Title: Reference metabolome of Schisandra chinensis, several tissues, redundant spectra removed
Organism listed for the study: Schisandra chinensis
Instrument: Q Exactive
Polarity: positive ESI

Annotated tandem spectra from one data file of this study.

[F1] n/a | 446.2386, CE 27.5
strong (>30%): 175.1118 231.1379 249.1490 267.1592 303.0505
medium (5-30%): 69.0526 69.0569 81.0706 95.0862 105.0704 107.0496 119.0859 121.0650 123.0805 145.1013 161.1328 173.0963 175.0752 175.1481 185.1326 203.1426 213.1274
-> C21H36NO9+; most likely C21H32O9 as [M+NH4]+. No structure assigned. Likely class: Prenol lipids.
Assigned peaks: 81.0706: C6H9+; 95.0862: C7H11+; 105.0704: C8H9+; 107.0496: C7H7O+; 119.0859: C9H11+; 121.0650: C8H9O+; 123.0805: C8H11O+; 145.1013: C11H13+; 161.1328: C12H17+; 173.0963: C12H13O+; 175.0752: C11H11O2+; 175.1118: C12H15O+; 175.1481: C13H19+; 185.1326: C14H17+; 203.1426: C14H19O+; 213.1274: C15H17O+; 231.1379: C15H19O2+; 249.1490: C15H21O3+; 267.1592: C15H23O4+

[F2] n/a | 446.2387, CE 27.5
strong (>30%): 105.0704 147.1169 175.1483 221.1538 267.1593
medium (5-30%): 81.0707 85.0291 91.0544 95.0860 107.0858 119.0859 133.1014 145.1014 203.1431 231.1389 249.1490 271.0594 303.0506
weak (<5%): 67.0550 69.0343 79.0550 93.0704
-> Level 3: related to the [M+NH4]+ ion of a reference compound, CC(=CCC(COC1OC(CO)C(O)C(O)C1O)C(C)C(=O)O)CC1CC(C)C(=O)O1, with -H2O (-18.0106 Da). (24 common, 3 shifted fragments) That gives C21H36NO9+. Treat the relationship as a lead only.
Assigned peaks: 69.0343: C4H5O+; 79.0550: C6H7+; 81.0707: C6H9+; 85.0291: C4H5O2+; 93.0704: C7H9+; 95.0860: C7H11+; 105.0704: C8H9+; 107.0858: C8H11+; 119.0859: C9H11+; 133.1014: C10H13+; 145.1014: C11H13+; 147.1169: C11H15+; 175.1483: C13H19+; 203.1431: C14H19O+; 221.1538: C14H21O2+; 231.1389: C15H19O2+; 249.1490: C15H21O3+; 267.1593: C15H23O4+

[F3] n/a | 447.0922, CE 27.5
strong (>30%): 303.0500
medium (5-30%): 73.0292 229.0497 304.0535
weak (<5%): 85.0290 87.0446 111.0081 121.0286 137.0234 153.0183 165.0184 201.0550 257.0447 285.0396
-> The ion is C21H19O11+. Likely class: Flavonoids.
Assigned peaks: 73.0292: C3H5O2+; 137.0234: C7H5O3+; 153.0183: C7H5O4+; 229.0497: C13H9O4+; 303.0500: C15H11O7+

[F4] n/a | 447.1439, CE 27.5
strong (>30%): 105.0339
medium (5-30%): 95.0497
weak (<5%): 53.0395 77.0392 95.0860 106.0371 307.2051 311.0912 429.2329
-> C26H23O7+; most likely C26H22O7 as [M+H]+. No structure assigned.
Assigned peaks: 53.0395: C4H5+; 95.0497: C6H7O+; 105.0339: C7H5O+

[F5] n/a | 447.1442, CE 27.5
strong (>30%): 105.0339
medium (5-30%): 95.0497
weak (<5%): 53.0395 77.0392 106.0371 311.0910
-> C26H23O7+; most likely C26H22O7 as [M+H]+. No structure assigned.
Assigned peaks: 53.0395: C4H5+; 95.0497: C6H7O+; 105.0339: C7H5O+

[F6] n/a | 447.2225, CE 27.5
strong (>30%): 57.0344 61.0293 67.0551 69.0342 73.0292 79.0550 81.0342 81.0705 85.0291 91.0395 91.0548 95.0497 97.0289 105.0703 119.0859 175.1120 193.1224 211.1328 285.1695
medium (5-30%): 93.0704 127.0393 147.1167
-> The ion is C21H35O10+.
Assigned peaks: 57.0344: C3H5O+; 61.0293: C2H5O2+; 67.0551: C5H7+; 69.0342: C4H5O+; 73.0292: C3H5O2+; 79.0550: C6H7+; 81.0342: C5H5O+; 81.0705: C6H9+; 85.0291: C4H5O2+; 91.0395: C3H7O3+; 91.0548: C7H7+; 93.0704: C7H9+; 95.0497: C6H7O+; 97.0289: C5H5O2+; 105.0703: C8H9+; 119.0859: C9H11+; 127.0393: C6H7O3+; 147.1167: C11H15+; 175.1120: C12H15O+; 193.1224: C12H17O2+; 211.1328: C12H19O3+; 285.1695: C15H25O5+

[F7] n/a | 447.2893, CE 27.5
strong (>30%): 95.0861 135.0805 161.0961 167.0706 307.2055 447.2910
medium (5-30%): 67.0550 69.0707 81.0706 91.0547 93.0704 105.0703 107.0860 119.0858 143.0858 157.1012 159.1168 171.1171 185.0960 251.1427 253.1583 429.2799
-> Tentative composition C30H39O3+.
Assigned peaks: 67.0550: C5H7+; 69.0707: C5H9+; 81.0706: C6H9+; 91.0547: C7H7+; 93.0704: C7H9+; 95.0861: C7H11+; 105.0703: C8H9+; 107.0860: C8H11+; 119.0858: C9H11+; 135.0805: C9H11O+; 143.0858: C11H11+; 157.1012: C12H13+; 159.1168: C12H15+; 161.0961: C11H13O+; 167.0706: C9H11O3+; 171.1171: C13H15+; 185.0960: C13H13O+; 251.1427: C18H19O+; 253.1583: C18H21O+; 307.2055: C22H27O+; 429.2799: C30H37O2+ (H2O lost); 447.2910: C30H39O3+ precursor

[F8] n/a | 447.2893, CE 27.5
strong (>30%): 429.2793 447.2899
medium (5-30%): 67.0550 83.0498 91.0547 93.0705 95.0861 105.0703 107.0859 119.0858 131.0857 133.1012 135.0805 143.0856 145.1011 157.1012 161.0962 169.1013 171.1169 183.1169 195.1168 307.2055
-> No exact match. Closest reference: a known compound, CC(C)=CC1CC(C2CCC3(C)C4=CCC5C(C)(C)C(O)CCC5(C)C4CC(C=O)=C23)C(O)O1 ([M+H-2H2O]+ 433.3101), shifted by +13.9793 (+O -H2). 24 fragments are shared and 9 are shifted. Ion formula C30H39O3+. The formula is firmer than the structure.
Assigned peaks: 67.0550: C5H7+; 83.0498: C5H7O+; 93.0705: C7H9+; 95.0861: C7H11+; 105.0703: C8H9+; 107.0859: C8H11+; 119.0858: C9H11+; 131.0857: C10H11+; 133.1012: C10H13+; 135.0805: C9H11O+; 143.0856: C11H11+; 145.1011: C11H13+; 157.1012: C12H13+; 161.0962: C11H13O+; 169.1013: C13H13+; 171.1169: C13H15+; 183.1169: C14H15+; 195.1168: C15H15+; 429.2793: C30H37O2+ (H2O lost); 447.2899: C30H39O3+ precursor

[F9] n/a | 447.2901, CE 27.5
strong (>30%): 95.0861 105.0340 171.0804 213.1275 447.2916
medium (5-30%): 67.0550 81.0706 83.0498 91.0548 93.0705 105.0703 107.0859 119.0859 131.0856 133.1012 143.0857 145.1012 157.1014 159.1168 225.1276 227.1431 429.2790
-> Tentative composition C30H39O3+.
Assigned peaks: 67.0550: C5H7+; 81.0706: C6H9+; 83.0498: C5H7O+; 91.0548: C7H7+; 93.0705: C7H9+; 95.0861: C7H11+; 105.0340: C7H5O+; 105.0703: C8H9+; 107.0859: C8H11+; 119.0859: C9H11+; 131.0856: C10H11+; 133.1012: C10H13+; 143.0857: C11H11+; 145.1012: C11H13+; 157.1014: C12H13+; 159.1168: C12H15+; 171.0804: C12H11O+; 213.1275: C15H17O+; 225.1276: C16H17O+; 227.1431: C16H19O+; 429.2790: C30H37O2+ (H2O lost); 447.2916: C30H39O3+ precursor

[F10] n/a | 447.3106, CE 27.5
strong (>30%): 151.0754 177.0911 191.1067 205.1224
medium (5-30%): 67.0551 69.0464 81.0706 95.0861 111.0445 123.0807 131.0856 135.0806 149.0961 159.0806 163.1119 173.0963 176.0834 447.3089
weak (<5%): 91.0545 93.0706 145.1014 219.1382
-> The ion is C27H43O5+.
Assigned peaks: 67.0551: C5H7+; 81.0706: C6H9+; 91.0545: C7H7+; 93.0706: C7H9+; 95.0861: C7H11+; 111.0445: C6H7O2+; 123.0807: C8H11O+; 131.0856: C10H11+; 135.0806: C9H11O+; 145.1014: C11H13+; 149.0961: C10H13O+; 151.0754: C9H11O2+; 159.0806: C11H11O+; 163.1119: C11H15O+; 173.0963: C12H13O+; 177.0911: C11H13O2+; 191.1067: C12H15O2+; 205.1224: C13H17O2+; 219.1382: C14H19O2+; 447.3089: C27H43O5+ precursor

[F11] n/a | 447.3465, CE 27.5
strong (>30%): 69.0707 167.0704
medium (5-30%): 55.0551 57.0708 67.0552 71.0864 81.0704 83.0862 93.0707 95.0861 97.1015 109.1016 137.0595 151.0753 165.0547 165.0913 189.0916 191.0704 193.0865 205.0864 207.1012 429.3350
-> The ion is C28H47O4+.
Assigned peaks: 55.0551: C4H7+; 57.0708: C4H9+; 67.0552: C5H7+; 69.0707: C5H9+; 71.0864: C5H11+; 81.0704: C6H9+; 83.0862: C6H11+; 93.0707: C7H9+; 95.0861: C7H11+; 97.1015: C7H13+; 109.1016: C8H13+; 137.0595: C8H9O2+; 151.0753: C9H11O2+; 165.0547: C9H9O3+; 165.0913: C10H13O2+; 167.0704: C9H11O3+; 189.0916: C12H13O2+; 191.0704: C11H11O3+; 193.0865: C11H13O3+; 205.0864: C12H13O3+; 207.1012: C12H15O3+

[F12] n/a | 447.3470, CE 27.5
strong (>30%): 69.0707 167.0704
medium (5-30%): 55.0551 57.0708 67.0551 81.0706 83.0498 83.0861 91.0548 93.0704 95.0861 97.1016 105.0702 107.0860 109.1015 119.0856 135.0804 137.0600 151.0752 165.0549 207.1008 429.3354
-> The ion is C28H47O4+.
Assigned peaks: 55.0551: C4H7+; 57.0708: C4H9+; 67.0551: C5H7+; 69.0707: C5H9+; 81.0706: C6H9+; 83.0498: C5H7O+; 83.0861: C6H11+; 91.0548: C7H7+; 93.0704: C7H9+; 95.0861: C7H11+; 97.1016: C7H13+; 105.0702: C8H9+; 107.0860: C8H11+; 109.1015: C8H13+; 119.0856: C9H11+; 135.0804: C9H11O+; 137.0600: C8H9O2+; 151.0752: C9H11O2+; 165.0549: C9H9O3+; 167.0704: C9H11O3+

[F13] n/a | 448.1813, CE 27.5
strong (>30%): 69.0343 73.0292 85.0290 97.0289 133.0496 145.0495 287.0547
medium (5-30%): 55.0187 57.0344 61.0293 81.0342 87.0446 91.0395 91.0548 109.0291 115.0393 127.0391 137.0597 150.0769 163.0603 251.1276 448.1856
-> C19H30NO11+; most likely C19H26O11 as [M+NH4]+. No structure assigned.
Chance of each structure for C19H26O11 [M+NH4]+: O=C(Cc1ccccc1)OC1OC(COC2OCC(O)C(O)C2O)C(O)C(O)C1O (in silico), p=0.08; Cc1ccccc1C(=O)OC1OC(COC2OCC(O)C(O)C2O)C(O)C(O)C1O (in silico), p=0.03; none of these, p=0.89
Assigned peaks: 55.0187: C3H3O+; 57.0344: C3H5O+; 61.0293: C2H5O2+; 69.0343: C4H5O+; 73.0292: C3H5O2+; 81.0342: C5H5O+; 85.0290: C4H5O2+; 87.0446: C4H7O2+; 91.0395: C3H7O3+; 91.0548: C7H7+; 97.0289: C5H5O2+; 109.0291: C6H5O2+; 115.0393: C5H7O3+; 127.0391: C6H7O3+; 133.0496: C5H9O4+; 137.0597: C8H9O2+; 145.0495: C6H9O4+; 150.0769: C5H12NO4+; 163.0603: C6H11O5+; 251.1276: C14H19O4+; 448.1856: C19H30NO11+ precursor

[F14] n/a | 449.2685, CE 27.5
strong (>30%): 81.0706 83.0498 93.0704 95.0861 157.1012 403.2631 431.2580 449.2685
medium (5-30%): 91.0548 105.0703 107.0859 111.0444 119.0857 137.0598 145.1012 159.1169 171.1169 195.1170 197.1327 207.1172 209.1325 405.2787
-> The ion is C29H37O4+.
Assigned peaks: 81.0706: C6H9+; 83.0498: C5H7O+; 91.0548: C7H7+; 93.0704: C7H9+; 95.0861: C7H11+; 105.0703: C8H9+; 107.0859: C8H11+; 111.0444: C6H7O2+; 119.0857: C9H11+; 137.0598: C8H9O2+; 145.1012: C11H13+; 157.1012: C12H13+; 159.1169: C12H15+; 171.1169: C13H15+; 195.1170: C15H15+; 197.1327: C15H17+; 207.1172: C16H15+; 209.1325: C16H17+; 403.2631: C28H35O2+ (CH2O2 lost); 405.2787: C28H37O2+ (CO2 lost); 431.2580: C29H35O3+ (H2O lost); 449.2685: C29H37O4+ precursor

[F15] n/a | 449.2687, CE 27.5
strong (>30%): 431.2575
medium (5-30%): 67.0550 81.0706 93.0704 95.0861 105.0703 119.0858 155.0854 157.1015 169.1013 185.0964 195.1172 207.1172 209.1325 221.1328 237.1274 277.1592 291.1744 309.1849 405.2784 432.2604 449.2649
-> The ion is C29H37O4+.
Assigned peaks: 67.0550: C5H7+; 81.0706: C6H9+; 93.0704: C7H9+; 95.0861: C7H11+; 105.0703: C8H9+; 119.0858: C9H11+; 155.0854: C12H11+; 157.1015: C12H13+; 169.1013: C13H13+; 185.0964: C13H13O+; 195.1172: C15H15+; 207.1172: C16H15+; 209.1325: C16H17+; 221.1328: C17H17+; 237.1274: C17H17O+; 277.1592: C20H21O+; 291.1744: C21H23O+; 309.1849: C21H25O2+; 405.2784: C28H37O2+ (CO2 lost); 431.2575: C29H35O3+ (H2O lost); 449.2649: C29H37O4+ precursor

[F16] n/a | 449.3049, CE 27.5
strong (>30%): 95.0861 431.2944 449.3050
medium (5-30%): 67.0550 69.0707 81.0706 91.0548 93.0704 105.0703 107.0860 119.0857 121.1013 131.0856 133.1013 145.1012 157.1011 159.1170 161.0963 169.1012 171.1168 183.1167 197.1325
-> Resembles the [M+H-H2O]+ spectrum of enoxolone (CC1(C(=O)O)CCC2(C)CCC3(C)C(=CC(=O)C4C5(C)CCC(O)C(C)(C)C5CCC43C)C2C1, m/z 453.3363); the precursor differs by -H4. 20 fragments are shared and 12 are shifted. Ion formula C30H41O3+. The scaffold is a hypothesis.
Assigned peaks: 67.0550: C5H7+; 69.0707: C5H9+; 81.0706: C6H9+; 91.0548: C7H7+; 93.0704: C7H9+; 95.0861: C7H11+; 105.0703: C8H9+; 107.0860: C8H11+; 119.0857: C9H11+; 121.1013: C9H13+; 131.0856: C10H11+; 133.1013: C10H13+; 145.1012: C11H13+; 157.1011: C12H13+; 159.1170: C12H15+; 161.0963: C11H13O+; 169.1012: C13H13+; 171.1168: C13H15+; 183.1167: C14H15+; 197.1325: C15H17+; 431.2944: C30H39O2+ (H2O lost); 449.3050: C30H41O3+ precursor

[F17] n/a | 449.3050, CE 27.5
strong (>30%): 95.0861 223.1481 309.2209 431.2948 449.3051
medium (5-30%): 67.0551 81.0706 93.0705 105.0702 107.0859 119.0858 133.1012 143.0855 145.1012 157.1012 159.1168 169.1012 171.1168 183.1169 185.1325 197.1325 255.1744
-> The ion is C30H41O3+.
Assigned peaks: 67.0551: C5H7+; 81.0706: C6H9+; 93.0705: C7H9+; 95.0861: C7H11+; 105.0702: C8H9+; 107.0859: C8H11+; 119.0858: C9H11+; 133.1012: C10H13+; 143.0855: C11H11+; 145.1012: C11H13+; 157.1012: C12H13+; 159.1168: C12H15+; 169.1012: C13H13+; 171.1168: C13H15+; 183.1169: C14H15+; 185.1325: C14H17+; 197.1325: C15H17+; 223.1481: C17H19+; 255.1744: C18H23O+; 309.2209: C22H29O+; 431.2948: C30H39O2+ (H2O lost); 449.3051: C30H41O3+ precursor

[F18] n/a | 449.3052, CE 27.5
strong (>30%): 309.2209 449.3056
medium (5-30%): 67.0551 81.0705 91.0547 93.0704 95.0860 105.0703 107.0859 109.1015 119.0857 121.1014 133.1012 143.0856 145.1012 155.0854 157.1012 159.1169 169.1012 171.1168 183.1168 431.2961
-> The ion is C30H41O3+.
Assigned peaks: 67.0551: C5H7+; 81.0705: C6H9+; 91.0547: C7H7+; 93.0704: C7H9+; 95.0860: C7H11+; 105.0703: C8H9+; 107.0859: C8H11+; 109.1015: C8H13+; 119.0857: C9H11+; 121.1014: C9H13+; 133.1012: C10H13+; 143.0856: C11H11+; 145.1012: C11H13+; 155.0854: C12H11+; 157.1012: C12H13+; 159.1169: C12H15+; 169.1012: C13H13+; 171.1168: C13H15+; 183.1168: C14H15+; 309.2209: C22H29O+; 431.2961: C30H39O2+ (H2O lost); 449.3056: C30H41O3+ precursor

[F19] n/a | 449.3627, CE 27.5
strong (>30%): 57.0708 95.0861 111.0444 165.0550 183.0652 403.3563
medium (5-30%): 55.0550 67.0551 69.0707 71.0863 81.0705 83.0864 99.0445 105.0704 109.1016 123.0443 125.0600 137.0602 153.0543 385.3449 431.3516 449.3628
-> The ion is C28H49O4+.
Assigned peaks: 55.0550: C4H7+; 57.0708: C4H9+; 67.0551: C5H7+; 69.0707: C5H9+; 71.0863: C5H11+; 81.0705: C6H9+; 83.0864: C6H11+; 95.0861: C7H11+; 99.0445: C5H7O2+; 105.0704: C8H9+; 109.1016: C8H13+; 111.0444: C6H7O2+; 123.0443: C7H7O2+; 125.0600: C7H9O2+; 137.0602: C8H9O2+; 153.0543: C8H9O3+; 165.0550: C9H9O3+; 183.0652: C9H11O4+; 431.3516: C28H47O3+ (H2O lost); 449.3628: C28H49O4+ precursor

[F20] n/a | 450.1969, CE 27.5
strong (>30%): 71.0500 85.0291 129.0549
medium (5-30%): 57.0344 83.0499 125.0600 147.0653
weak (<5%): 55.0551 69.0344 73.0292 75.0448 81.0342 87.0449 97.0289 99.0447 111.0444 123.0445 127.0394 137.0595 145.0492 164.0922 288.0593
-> C19H32NO11+; most likely C19H28O11 as [M+NH4]+. No structure assigned.
Chance of each structure for C19H28O11 [M+NH4]+: COc1ccc(OC2OC(CO)C(O)C(O)C2OC2OC(C)C(O)C(O)C2O)cc1, p=0.07; COc1ccc(OC2OC(COC3OC(C)C(O)C(O)C3O)C(O)C(O)C2O)cc1 (in silico), p=0.04; none of these, p=0.89
Assigned peaks: 57.0344: C3H5O+; 71.0500: C4H7O+; 83.0499: C5H7O+; 85.0291: C4H5O2+; 97.0289: C5H5O2+; 111.0444: C6H7O2+; 125.0600: C7H9O2+; 127.0394: C6H7O3+; 129.0549: C6H9O3+; 147.0653: C6H11O4+
